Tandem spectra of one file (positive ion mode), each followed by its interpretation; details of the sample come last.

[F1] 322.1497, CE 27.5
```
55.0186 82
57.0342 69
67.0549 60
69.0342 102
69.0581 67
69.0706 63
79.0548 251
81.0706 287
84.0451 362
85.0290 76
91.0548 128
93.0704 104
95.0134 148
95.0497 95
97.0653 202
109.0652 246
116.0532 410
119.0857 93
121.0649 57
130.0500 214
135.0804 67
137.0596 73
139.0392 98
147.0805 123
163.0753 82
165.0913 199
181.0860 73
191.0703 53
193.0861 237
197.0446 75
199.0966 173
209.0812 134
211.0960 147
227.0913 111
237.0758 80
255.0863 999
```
Ion formula C13H24NO8+; adduct and structure open.
Peak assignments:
  55.0186 = C3H3O+
  57.0342 = C3H5O+
  67.0549 = C5H7+
  69.0342 = C4H5O+
  69.0706 = C5H9+
  79.0548 = C6H7+
  81.0706 = C6H9+
  85.0290 = C4H5O2+
  91.0548 = C7H7+
  93.0704 = C7H9+
  95.0134 = C5H3O2+
  95.0497 = C6H7O+
  97.0653 = C6H9O+
  109.0652 = C7H9O+
  119.0857 = C9H11+
  121.0649 = C8H9O+
  135.0804 = C9H11O+
  137.0596 = C8H9O2+
  139.0392 = C7H7O3+
  147.0805 = C10H11O+
  163.0753 = C10H11O2+
  165.0913 = C10H13O2+
  181.0860 = C10H13O3+
  191.0703 = C11H11O3+
  193.0861 = C11H13O3+
  199.0966 = C10H15O4+
  209.0812 = C11H13O4+
  227.0913 = C11H15O5+ loss of C2H9NO3
  237.0758 = C12H13O5+ loss of CH11NO3
  255.0863 = C12H15O6+ loss of CH9NO2

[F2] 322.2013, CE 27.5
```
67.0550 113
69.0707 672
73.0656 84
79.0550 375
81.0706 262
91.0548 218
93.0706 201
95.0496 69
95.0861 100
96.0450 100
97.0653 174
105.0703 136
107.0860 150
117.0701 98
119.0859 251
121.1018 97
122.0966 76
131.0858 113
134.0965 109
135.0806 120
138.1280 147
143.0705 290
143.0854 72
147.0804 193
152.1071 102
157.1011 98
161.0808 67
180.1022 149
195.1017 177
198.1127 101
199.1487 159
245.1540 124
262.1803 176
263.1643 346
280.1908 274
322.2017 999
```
Ion formula C18H28NO4+; adduct and structure open.
Peak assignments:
  67.0550 = C5H7+
  69.0707 = C5H9+
  73.0656 = C4H9O+
  79.0550 = C6H7+
  81.0706 = C6H9+
  91.0548 = C7H7+
  93.0706 = C7H9+
  95.0496 = C6H7O+
  95.0861 = C7H11+
  96.0450 = C5H6NO+
  97.0653 = C6H9O+
  105.0703 = C8H9+
  107.0860 = C8H11+
  117.0701 = C9H9+
  119.0859 = C9H11+
  121.1018 = C9H13+
  122.0966 = C8H12N+
  131.0858 = C10H11+
  134.0965 = C9H12N+
  135.0806 = C9H11O+
  138.1280 = C9H16N+
  143.0705 = C7H11O3+
  143.0854 = C11H11+
  147.0804 = C10H11O+
  152.1071 = C9H14NO+
  157.1011 = C12H13+
  161.0808 = C7H13O4+
  180.1022 = C10H14NO2+
  195.1017 = C11H15O3+
  198.1127 = C10H16NO3+
  199.1487 = C15H19+
  245.1540 = C16H21O2+ loss of C2H7NO2
  262.1803 = C16H24NO2+ loss of C2H4O2
  263.1643 = C16H23O3+ loss of C2H5NO
  280.1908 = C16H26NO3+ loss of C2H2O
  322.2017 = precursor

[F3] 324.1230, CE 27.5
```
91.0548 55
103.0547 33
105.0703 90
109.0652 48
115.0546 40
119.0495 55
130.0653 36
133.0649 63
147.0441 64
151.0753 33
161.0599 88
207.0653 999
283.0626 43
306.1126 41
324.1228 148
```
Ion formula C19H18NO4+; adduct and structure open.
Peak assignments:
  91.0548 = C7H7+
  105.0703 = C8H9+
  109.0652 = C7H9O+
  115.0546 = C9H7+
  119.0495 = C8H7O+
  133.0649 = C9H9O+
  147.0441 = C9H7O2+
  161.0599 = C10H9O2+
  207.0653 = C11H11O4+
  306.1126 = C19H16NO3+ loss of H2O
  324.1228 = precursor

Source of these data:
Species named by the depositors: Raphanus sativus
Acquired on: Q Exactive
Data set: Reference metabolome of Raphanus sativus, several tissues, redundant spectra removed
